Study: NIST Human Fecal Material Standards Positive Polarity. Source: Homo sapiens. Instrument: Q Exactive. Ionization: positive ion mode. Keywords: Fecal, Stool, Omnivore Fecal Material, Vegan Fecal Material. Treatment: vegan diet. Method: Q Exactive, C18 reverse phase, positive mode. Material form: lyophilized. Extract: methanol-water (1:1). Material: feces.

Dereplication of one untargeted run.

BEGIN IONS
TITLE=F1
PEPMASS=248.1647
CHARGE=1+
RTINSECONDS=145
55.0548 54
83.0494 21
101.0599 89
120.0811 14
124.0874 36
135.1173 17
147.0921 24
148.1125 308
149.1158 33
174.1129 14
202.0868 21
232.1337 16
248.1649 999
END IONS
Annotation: Ion formula C15H22NO2+; adduct and structure open. Estimated probability 1.00.
Assigned peaks: 248.1649 = precursor; 232.1337 = C14H18NO2+ loss of CH4; 148.1125 = C10H14N+; 135.1173 = C10H15+; 120.0811 = C8H10N+; 101.0599 = C5H9O2+; 83.0494 = C5H7O+; 55.0548 = C4H7+

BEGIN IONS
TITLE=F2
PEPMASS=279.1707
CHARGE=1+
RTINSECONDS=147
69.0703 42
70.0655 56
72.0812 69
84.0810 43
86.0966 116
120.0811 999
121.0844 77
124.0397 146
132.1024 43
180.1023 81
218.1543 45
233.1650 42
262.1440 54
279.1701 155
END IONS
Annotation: [M+H]+ of C15H22N2O3. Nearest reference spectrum H-Phe-Leu-OH, CC(C)CC(NC(=O)C(N)Cc1ccccc1)C(=O)O; the fit is partial, so an isomer is as likely. The isomer Phenylalanylisoleucine (CCC(C)C(NC(=O)C(N)Cc1ccccc1)C(=O)O) fits about as well.
Assigned peaks: 279.1701 = precursor; 233.1650 = C14H21N2O+ loss of CH2O2; 132.1024 = C6H14NO2+; 120.0811 = C8H10N+; 86.0966 = C5H12N+; 84.0810 = C5H10N+; 72.0812 = C4H10N+; 70.0655 = C4H8N+

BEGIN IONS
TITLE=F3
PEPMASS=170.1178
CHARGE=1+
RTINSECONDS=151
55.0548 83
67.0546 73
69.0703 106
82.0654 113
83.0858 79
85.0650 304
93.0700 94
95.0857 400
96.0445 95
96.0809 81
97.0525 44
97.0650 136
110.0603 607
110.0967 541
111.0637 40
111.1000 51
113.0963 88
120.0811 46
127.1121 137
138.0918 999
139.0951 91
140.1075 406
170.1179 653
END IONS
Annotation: Ion formula C9H16NO2+; adduct and structure open. Estimated probability 1.00.
Assigned peaks: 170.1179 = precursor; 140.1075 = C8H14NO+ loss of CH2O; 138.0918 = C8H12NO+ loss of CH4O; 127.1121 = C8H15O+ loss of HNCO; 120.0811 = C8H10N+ loss of CH6O2; 113.0963 = C7H13O+ loss of C2H3NO; 110.0967 = C7H12N+ loss of C2H4O2; 110.0603 = C6H8NO+ loss of C3H8O; 97.0650 = C6H9O+ loss of C3H7NO; 96.0809 = C6H10N+ loss of C3H6O2; 96.0445 = C5H6NO+ loss of C4H10O; 95.0857 = C7H11+ loss of C2H5NO2; 93.0700 = C7H9+ loss of C2H7NO2; 85.0650 = C5H9O+ loss of C4H7NO; 83.0858 = C6H11+ loss of C3H5NO2; 82.0654 = C5H8N+ loss of C4H8O2; 69.0703 = C5H9+; 67.0546 = C5H7+; 55.0548 = C4H7+

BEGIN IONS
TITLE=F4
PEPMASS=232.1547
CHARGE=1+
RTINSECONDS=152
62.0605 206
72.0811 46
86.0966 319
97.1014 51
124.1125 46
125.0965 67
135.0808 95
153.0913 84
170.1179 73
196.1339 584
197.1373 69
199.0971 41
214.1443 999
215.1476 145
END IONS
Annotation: Ion formula C11H22NO4+; adduct and structure open. Estimated probability 0.99.
Assigned peaks: 214.1443 = C11H20NO3+ loss of H2O; 196.1339 = C11H18NO2+ loss of 2 H2O; 170.1179 = C9H16NO2+ loss of C2H6O2; 153.0913 = C9H13O2+ loss of C2H9NO2; 135.0808 = C9H11O+ loss of C2H11NO3; 125.0965 = C8H13O+; 124.1125 = C8H14N+; 97.1014 = C7H13+; 86.0966 = C5H12N+; 72.0811 = C4H10N+; 62.0605 = C2H8NO+

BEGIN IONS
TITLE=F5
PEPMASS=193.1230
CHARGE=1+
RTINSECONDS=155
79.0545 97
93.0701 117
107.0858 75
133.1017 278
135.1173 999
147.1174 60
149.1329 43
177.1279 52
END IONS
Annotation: Ion formula C12H17O2+; adduct and structure open. Estimated probability 0.92.
Assigned peaks: 149.1329 = C11H17+ loss of CO2; 147.1174 = C11H15+ loss of CH2O2; 135.1173 = C10H15+ loss of C2H2O2; 133.1017 = C10H13+ loss of C2H4O2; 107.0858 = C8H11+ loss of C4H6O2; 93.0701 = C7H9+; 79.0545 = C6H7+

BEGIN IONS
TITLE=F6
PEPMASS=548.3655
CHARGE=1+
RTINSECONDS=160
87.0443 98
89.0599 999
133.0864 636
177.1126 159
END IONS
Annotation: Ion C24H54NO12+, likely [M+NH4]+ of C24H50O12; structure open. Likely class: Organooxygen compounds. Estimated probability 0.94.
Assigned peaks: 177.1126 = C8H17O4+; 133.0864 = C6H13O3+; 89.0599 = C4H9O2+; 87.0443 = C4H7O2+
Candidates for C24H50O12 [M+NH4]+, with the chance of each: 0.13 CCOCCOCCOCCOCCOCCOCCOCCOCCOCCOCCOCCO (in silico); 0.87 something else

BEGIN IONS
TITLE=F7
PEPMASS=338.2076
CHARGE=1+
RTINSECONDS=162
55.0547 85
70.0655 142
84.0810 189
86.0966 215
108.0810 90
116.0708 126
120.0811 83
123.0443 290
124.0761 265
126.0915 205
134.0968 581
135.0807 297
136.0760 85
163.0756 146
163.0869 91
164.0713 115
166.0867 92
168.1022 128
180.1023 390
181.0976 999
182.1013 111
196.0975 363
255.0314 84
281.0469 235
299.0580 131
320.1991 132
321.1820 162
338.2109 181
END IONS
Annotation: Best formula C17H27N3O4 as [M+H]+; not identified further.
Assigned peaks: 338.2109 = precursor; 321.1820 = C17H25N2O4+ loss of NH3; 196.0975 = C10H14NO3+; 181.0976 = C9H13N2O2+; 180.1023 = C10H14NO2+; 168.1022 = C9H14NO2+; 166.0867 = C9H12NO2+; 164.0713 = C9H10NO2+; 163.0869 = C9H11N2O+; 163.0756 = C10H11O2+; 136.0760 = C8H10NO+; 135.0807 = C9H11O+; 134.0968 = C9H12N+; 126.0915 = C7H12NO+; 124.0761 = C7H10NO+; 123.0443 = C7H7O2+; 120.0811 = C8H10N+; 116.0708 = C5H10NO2+; 108.0810 = C7H10N+; 86.0966 = C5H12N+; 84.0810 = C5H10N+; 70.0655 = C4H8N+; 55.0547 = C4H7+

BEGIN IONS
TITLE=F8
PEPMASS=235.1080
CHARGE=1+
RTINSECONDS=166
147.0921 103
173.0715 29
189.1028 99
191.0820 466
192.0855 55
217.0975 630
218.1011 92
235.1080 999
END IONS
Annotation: Ion formula C12H15N2O3+; adduct and structure open. Estimated probability 1.00.
Assigned peaks: 235.1080 = precursor; 217.0975 = C12H13N2O2+ loss of H2O; 191.0820 = C10H11N2O2+ loss of C2H4O; 189.1028 = C11H13N2O+ loss of CH2O2; 173.0715 = C10H9N2O+ loss of C2H6O2; 147.0921 = C9H11N2+ loss of C3H4O3

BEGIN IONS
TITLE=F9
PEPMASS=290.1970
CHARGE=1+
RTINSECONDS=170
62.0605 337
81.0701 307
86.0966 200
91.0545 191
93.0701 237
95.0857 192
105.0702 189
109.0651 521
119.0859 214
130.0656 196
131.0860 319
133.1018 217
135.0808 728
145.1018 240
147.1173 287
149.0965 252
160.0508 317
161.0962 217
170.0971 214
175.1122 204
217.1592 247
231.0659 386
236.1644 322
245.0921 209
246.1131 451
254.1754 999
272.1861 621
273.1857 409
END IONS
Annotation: C14H28NO5+ fits the precursor and fragments; [M+H]+ of C14H27NO5. Structure not assigned.
Assigned peaks: 272.1861 = C14H26NO4+ loss of H2O; 254.1754 = C14H24NO3+ loss of 2 H2O; 236.1644 = C14H22NO2+ loss of 3 H2O; 175.1122 = C12H15O+; 161.0962 = C11H13O+; 149.0965 = C10H13O+; 147.1173 = C11H15+; 145.1018 = C11H13+; 135.0808 = C9H11O+; 133.1018 = C10H13+; 131.0860 = C10H11+; 130.0656 = C9H8N+; 119.0859 = C9H11+; 109.0651 = C7H9O+; 105.0702 = C8H9+; 95.0857 = C7H11+; 93.0701 = C7H9+; 91.0545 = C7H7+; 86.0966 = C5H12N+; 81.0701 = C6H9+; 62.0605 = C2H8NO+

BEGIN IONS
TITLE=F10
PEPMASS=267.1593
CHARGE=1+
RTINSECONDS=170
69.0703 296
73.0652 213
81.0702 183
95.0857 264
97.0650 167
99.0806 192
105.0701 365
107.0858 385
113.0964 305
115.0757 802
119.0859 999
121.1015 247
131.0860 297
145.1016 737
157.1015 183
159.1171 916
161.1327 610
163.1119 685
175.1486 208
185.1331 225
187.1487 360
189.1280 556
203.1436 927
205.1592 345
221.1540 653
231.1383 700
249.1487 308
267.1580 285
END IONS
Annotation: Ion formula C15H23O4+; adduct and structure open. Estimated probability 1.00.
Assigned peaks: 267.1580 = precursor; 249.1487 = C15H21O3+ loss of H2O; 231.1383 = C15H19O2+ loss of 2 H2O; 221.1540 = C14H21O2+ loss of CH2O2; 205.1592 = C14H21O+ loss of CH2O3; 203.1436 = C14H19O+ loss of CH2O2 + H2O; 189.1280 = C13H17O+ loss of C2H6O3; 187.1487 = C14H19+ loss of CH4O4; 185.1331 = C14H17+ loss of CH6O4; 175.1486 = C13H19+ loss of C2H4O4; 163.1119 = C11H15O+; 161.1327 = C12H17+; 159.1171 = C12H15+; 157.1015 = C12H13+; 145.1016 = C11H13+; 131.0860 = C10H11+; 121.1015 = C9H13+; 119.0859 = C9H11+; 115.0757 = C6H11O2+; 113.0964 = C7H13O+; 107.0858 = C8H11+; 105.0701 = C8H9+; 99.0806 = C6H11O+; 97.0650 = C6H9O+; 95.0857 = C7H11+; 81.0702 = C6H9+; 73.0652 = C4H9O+; 69.0703 = C5H9+

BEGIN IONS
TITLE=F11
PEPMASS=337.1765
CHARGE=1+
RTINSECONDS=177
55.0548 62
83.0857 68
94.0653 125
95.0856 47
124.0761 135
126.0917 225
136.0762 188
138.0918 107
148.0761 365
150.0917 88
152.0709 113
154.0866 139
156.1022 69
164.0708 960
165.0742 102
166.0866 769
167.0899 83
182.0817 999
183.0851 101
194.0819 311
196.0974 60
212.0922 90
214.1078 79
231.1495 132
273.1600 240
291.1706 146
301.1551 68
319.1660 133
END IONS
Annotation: Ion C17H25N2O5+, likely [M+H]+ of C17H24N2O5; structure open. Estimated probability 0.81.
Assigned peaks: 319.1660 = C17H23N2O4+ loss of H2O; 301.1551 = C17H21N2O3+ loss of 2 H2O; 291.1706 = C16H23N2O3+ loss of CH2O2; 273.1600 = C16H21N2O2+ loss of CH2O2 + H2O; 231.1495 = C14H19N2O+; 214.1078 = C10H16NO4+; 212.0922 = C10H14NO4+; 196.0974 = C10H14NO3+; 194.0819 = C10H12NO3+; 182.0817 = C9H12NO3+; 166.0866 = C9H12NO2+; 164.0708 = C9H10NO2+; 156.1022 = C8H14NO2+; 154.0866 = C8H12NO2+; 152.0709 = C8H10NO2+; 150.0917 = C9H12NO+; 148.0761 = C9H10NO+; 138.0918 = C8H12NO+; 136.0762 = C8H10NO+; 126.0917 = C7H12NO+; 124.0761 = C7H10NO+; 95.0856 = C7H11+; 94.0653 = C6H8N+; 83.0857 = C6H11+; 55.0548 = C4H7+

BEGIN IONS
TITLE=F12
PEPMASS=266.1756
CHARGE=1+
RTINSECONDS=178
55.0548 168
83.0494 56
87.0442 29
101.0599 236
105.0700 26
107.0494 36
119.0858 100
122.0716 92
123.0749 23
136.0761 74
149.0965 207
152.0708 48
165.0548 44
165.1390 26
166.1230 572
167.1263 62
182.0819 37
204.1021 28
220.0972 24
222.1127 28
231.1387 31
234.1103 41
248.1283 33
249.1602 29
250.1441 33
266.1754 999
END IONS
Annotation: Ion formula C15H24NO3+; adduct and structure open. Estimated probability 0.98.
Assigned peaks: 266.1754 = precursor; 250.1441 = C14H20NO3+ loss of CH4; 231.1387 = C15H19O2+ loss of H2O + NH3; 222.1127 = C12H16NO3+ loss of C3H8; 204.1021 = C12H14NO2+ loss of C3H10O; 182.0819 = C9H12NO3+ loss of C6H12; 166.1230 = C10H16NO+; 165.0548 = C9H9O3+; 152.0708 = C8H10NO2+; 149.0965 = C10H13O+; 136.0761 = C8H10NO+; 119.0858 = C9H11+; 107.0494 = C7H7O+; 105.0700 = C8H9+; 101.0599 = C5H9O2+; 87.0442 = C4H7O2+; 83.0494 = C5H7O+; 55.0548 = C4H7+

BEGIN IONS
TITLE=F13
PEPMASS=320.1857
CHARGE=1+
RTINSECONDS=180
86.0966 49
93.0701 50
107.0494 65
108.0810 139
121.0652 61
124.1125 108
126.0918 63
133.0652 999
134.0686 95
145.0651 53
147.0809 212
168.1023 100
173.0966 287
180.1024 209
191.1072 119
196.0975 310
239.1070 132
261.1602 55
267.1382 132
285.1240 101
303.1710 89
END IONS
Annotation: Ion formula C18H26NO4+; adduct and structure open. Estimated probability 1.00.
Assigned peaks: 267.1382 = C18H19O2+ loss of 2 H2O + NH3; 239.1070 = C16H15O2+ loss of C2H11NO2; 196.0975 = C10H14NO3+; 191.1072 = C12H15O2+; 180.1024 = C10H14NO2+; 173.0966 = C12H13O+; 168.1023 = C9H14NO2+; 147.0809 = C10H11O+; 145.0651 = C10H9O+; 133.0652 = C9H9O+; 121.0652 = C8H9O+; 107.0494 = C7H7O+; 93.0701 = C7H9+

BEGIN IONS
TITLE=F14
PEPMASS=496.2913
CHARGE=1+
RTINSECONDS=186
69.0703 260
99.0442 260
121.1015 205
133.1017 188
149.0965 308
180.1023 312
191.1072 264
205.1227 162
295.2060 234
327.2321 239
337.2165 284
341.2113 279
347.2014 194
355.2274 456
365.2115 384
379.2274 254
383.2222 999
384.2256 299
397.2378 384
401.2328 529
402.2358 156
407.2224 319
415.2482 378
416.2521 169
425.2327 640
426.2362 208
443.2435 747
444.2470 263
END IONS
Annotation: Ion formula C26H42NO8+; adduct and structure open. Estimated probability 0.98.
Assigned peaks: 443.2435 = C26H35O6+ loss of 2 H2O + NH3; 425.2327 = C26H33O5+ loss of H9NO3; 415.2482 = C25H35O5+ loss of CH7NO3; 407.2224 = C26H31O4+ loss of H11NO4; 401.2328 = C24H33O5+ loss of C2H9NO3; 397.2378 = C25H33O4+ loss of CH9NO4; 383.2222 = C24H31O4+; 379.2274 = C25H31O3+; 365.2115 = C24H29O3+; 355.2274 = C23H31O3+; 347.2014 = C24H27O2+; 337.2165 = C23H29O2+; 327.2321 = C22H31O2+; 205.1227 = C13H17O2+; 191.1072 = C12H15O2+; 180.1023 = C10H14NO2+; 149.0965 = C10H13O+; 133.1017 = C10H13+; 121.1015 = C9H13+; 99.0442 = C5H7O2+; 69.0703 = C5H9+

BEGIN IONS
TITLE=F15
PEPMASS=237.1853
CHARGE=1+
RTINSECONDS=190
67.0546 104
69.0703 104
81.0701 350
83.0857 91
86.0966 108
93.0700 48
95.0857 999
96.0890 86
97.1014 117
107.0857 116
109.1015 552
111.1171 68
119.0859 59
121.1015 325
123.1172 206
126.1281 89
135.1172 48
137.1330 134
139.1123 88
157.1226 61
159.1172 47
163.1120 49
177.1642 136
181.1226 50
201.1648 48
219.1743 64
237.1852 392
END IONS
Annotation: Precursor ion composition C15H25O2+; no structure assigned.
Assigned peaks: 237.1852 = precursor; 219.1743 = C15H23O+ loss of H2O; 201.1648 = C15H21+ loss of 2 H2O; 181.1226 = C11H17O2+ loss of C4H8; 177.1642 = C13H21+ loss of C2H4O2; 163.1120 = C11H15O+ loss of C4H10O; 159.1172 = C12H15+ loss of C3H10O2; 157.1226 = C9H17O2+ loss of C6H8; 139.1123 = C9H15O+ loss of C6H10O; 137.1330 = C10H17+; 135.1172 = C10H15+; 123.1172 = C9H15+; 121.1015 = C9H13+; 119.0859 = C9H11+; 111.1171 = C8H15+; 109.1015 = C8H13+; 107.0857 = C8H11+; 97.1014 = C7H13+; 95.0857 = C7H11+; 93.0700 = C7H9+; 83.0857 = C6H11+; 81.0701 = C6H9+; 69.0703 = C5H9+; 67.0546 = C5H7+

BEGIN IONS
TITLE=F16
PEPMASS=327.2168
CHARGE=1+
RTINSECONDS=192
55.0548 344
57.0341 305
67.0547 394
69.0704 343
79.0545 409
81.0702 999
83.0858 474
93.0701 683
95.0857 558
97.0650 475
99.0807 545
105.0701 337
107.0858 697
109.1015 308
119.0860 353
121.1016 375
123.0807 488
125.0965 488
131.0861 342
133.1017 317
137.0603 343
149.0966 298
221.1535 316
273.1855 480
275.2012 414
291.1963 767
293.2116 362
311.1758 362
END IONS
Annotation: Ion formula C18H31O5+; adduct and structure open. Estimated probability 1.00.
Assigned peaks: 291.1963 = C18H27O3+ loss of 2 H2O; 273.1855 = C18H25O2+ loss of 3 H2O; 221.1535 = C14H21O2+; 149.0966 = C10H13O+; 137.0603 = C8H9O2+; 133.1017 = C10H13+; 131.0861 = C10H11+; 125.0965 = C8H13O+; 123.0807 = C8H11O+; 121.1016 = C9H13+; 119.0860 = C9H11+; 109.1015 = C8H13+; 107.0858 = C8H11+; 105.0701 = C8H9+; 99.0807 = C6H11O+; 97.0650 = C6H9O+; 95.0857 = C7H11+; 93.0701 = C7H9+; 83.0858 = C6H11+; 81.0702 = C6H9+; 79.0545 = C6H7+; 69.0704 = C5H9+; 67.0547 = C5H7+; 57.0341 = C3H5O+; 55.0548 = C4H7+

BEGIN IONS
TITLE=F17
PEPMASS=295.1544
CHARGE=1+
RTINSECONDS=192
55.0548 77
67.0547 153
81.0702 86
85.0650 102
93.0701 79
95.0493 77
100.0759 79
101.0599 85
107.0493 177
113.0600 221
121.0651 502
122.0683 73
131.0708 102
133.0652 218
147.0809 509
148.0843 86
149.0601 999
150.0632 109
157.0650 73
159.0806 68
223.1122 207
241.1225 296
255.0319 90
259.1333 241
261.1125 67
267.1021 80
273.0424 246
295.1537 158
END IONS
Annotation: Ion formula C16H23O5+; adduct and structure open. Estimated probability 1.00.
Assigned peaks: 295.1537 = precursor; 261.1125 = C15H17O4+ loss of CH6O; 259.1333 = C16H19O3+ loss of 2 H2O; 241.1225 = C16H17O2+ loss of 3 H2O; 223.1122 = C16H15O+ loss of H8O4; 159.0806 = C11H11O+; 157.0650 = C11H9O+; 149.0601 = C9H9O2+; 147.0809 = C10H11O+; 133.0652 = C9H9O+; 131.0708 = C6H11O3+; 121.0651 = C8H9O+; 113.0600 = C6H9O2+; 107.0493 = C7H7O+; 101.0599 = C5H9O2+; 95.0493 = C6H7O+; 93.0701 = C7H9+; 85.0650 = C5H9O+; 81.0702 = C6H9+; 67.0547 = C5H7+; 55.0548 = C4H7+

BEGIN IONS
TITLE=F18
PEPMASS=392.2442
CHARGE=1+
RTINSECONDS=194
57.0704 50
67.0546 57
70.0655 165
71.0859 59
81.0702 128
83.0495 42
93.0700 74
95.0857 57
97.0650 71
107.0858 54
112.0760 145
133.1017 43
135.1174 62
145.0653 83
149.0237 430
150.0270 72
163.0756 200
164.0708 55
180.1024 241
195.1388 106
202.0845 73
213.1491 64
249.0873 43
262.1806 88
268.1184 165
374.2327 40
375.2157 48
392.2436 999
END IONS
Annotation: Ion formula C22H34NO5+; adduct and structure open. Estimated probability 0.97.
Assigned peaks: 392.2436 = precursor; 374.2327 = C22H32NO4+ loss of H2O; 268.1184 = C13H18NO5+; 262.1806 = C16H24NO2+; 213.1491 = C12H21O3+; 195.1388 = C12H19O2+; 180.1024 = C10H14NO2+; 164.0708 = C9H10NO2+; 163.0756 = C10H11O2+; 149.0237 = C8H5O3+; 145.0653 = C10H9O+; 135.1174 = C10H15+; 133.1017 = C10H13+; 112.0760 = C6H10NO+; 107.0858 = C8H11+; 97.0650 = C6H9O+; 95.0857 = C7H11+; 93.0700 = C7H9+; 83.0495 = C5H7O+; 81.0702 = C6H9+; 71.0859 = C5H11+; 70.0655 = C4H8N+; 67.0546 = C5H7+; 57.0704 = C4H9+

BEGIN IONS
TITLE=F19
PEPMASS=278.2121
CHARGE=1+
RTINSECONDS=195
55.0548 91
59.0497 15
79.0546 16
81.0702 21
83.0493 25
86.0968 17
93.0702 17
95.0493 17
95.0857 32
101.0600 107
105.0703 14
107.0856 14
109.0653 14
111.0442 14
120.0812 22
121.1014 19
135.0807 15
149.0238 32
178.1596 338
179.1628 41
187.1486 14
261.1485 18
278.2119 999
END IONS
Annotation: Ion formula C17H28NO2+; adduct and structure open. Estimated probability 0.99.
Assigned peaks: 278.2119 = precursor; 187.1486 = C14H19+ loss of C3H9NO2; 178.1596 = C12H20N+; 135.0807 = C9H11O+; 121.1014 = C9H13+; 120.0812 = C8H10N+; 111.0442 = C6H7O2+; 109.0653 = C7H9O+; 107.0856 = C8H11+; 105.0703 = C8H9+; 101.0600 = C5H9O2+; 95.0857 = C7H11+; 95.0493 = C6H7O+; 93.0702 = C7H9+; 86.0968 = C5H12N+; 83.0493 = C5H7O+; 81.0702 = C6H9+; 79.0546 = C6H7+; 59.0497 = C3H7O+; 55.0548 = C4H7+

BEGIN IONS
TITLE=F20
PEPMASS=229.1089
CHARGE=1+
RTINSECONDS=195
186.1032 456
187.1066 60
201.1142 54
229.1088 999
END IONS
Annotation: Best ion formula, uncertain: C12H13N4O+. Estimated probability 0.72.
Assigned peaks: 229.1088 = precursor; 201.1142 = C11H13N4+ loss of CO; 186.1032 = C11H12N3+ loss of HNCO

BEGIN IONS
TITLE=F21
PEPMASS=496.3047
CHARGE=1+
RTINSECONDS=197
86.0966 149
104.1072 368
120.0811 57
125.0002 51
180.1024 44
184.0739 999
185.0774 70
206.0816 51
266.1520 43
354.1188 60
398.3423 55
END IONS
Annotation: Lipid PC 15:0 (C23H46NO8P, [M+H]+); chains and positions are not fixed. Estimated probability 0.92.
Assigned peaks: 266.1520 = C11H25NO4P+; 206.0816 = C11H12NO3+; 184.0739 = C5H15NO4P+; 180.1024 = C10H14NO2+; 125.0002 = C2H6O4P+; 120.0811 = C8H10N+; 104.1072 = C5H14NO+; 86.0966 = C5H12N+

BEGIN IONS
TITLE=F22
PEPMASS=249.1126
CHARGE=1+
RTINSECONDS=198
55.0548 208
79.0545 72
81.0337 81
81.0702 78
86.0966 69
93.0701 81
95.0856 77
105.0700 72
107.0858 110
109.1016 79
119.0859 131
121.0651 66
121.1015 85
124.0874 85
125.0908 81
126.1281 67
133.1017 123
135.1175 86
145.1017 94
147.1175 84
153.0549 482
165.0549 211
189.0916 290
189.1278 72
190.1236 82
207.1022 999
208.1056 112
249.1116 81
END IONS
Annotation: Ion formula C14H17O4+; adduct and structure open. Estimated probability 1.00.
Assigned peaks: 249.1116 = precursor; 207.1022 = C12H15O3+ loss of C2H2O; 189.0916 = C12H13O2+ loss of C2H4O2; 165.0549 = C9H9O3+ loss of C5H8O; 153.0549 = C8H9O3+ loss of C6H8O; 147.1175 = C11H15+; 145.1017 = C11H13+; 135.1175 = C10H15+; 133.1017 = C10H13+; 121.1015 = C9H13+; 121.0651 = C8H9O+; 119.0859 = C9H11+; 109.1016 = C8H13+; 107.0858 = C8H11+; 105.0700 = C8H9+; 95.0856 = C7H11+; 93.0701 = C7H9+; 81.0702 = C6H9+; 81.0337 = C5H5O+; 79.0545 = C6H7+; 55.0548 = C4H7+
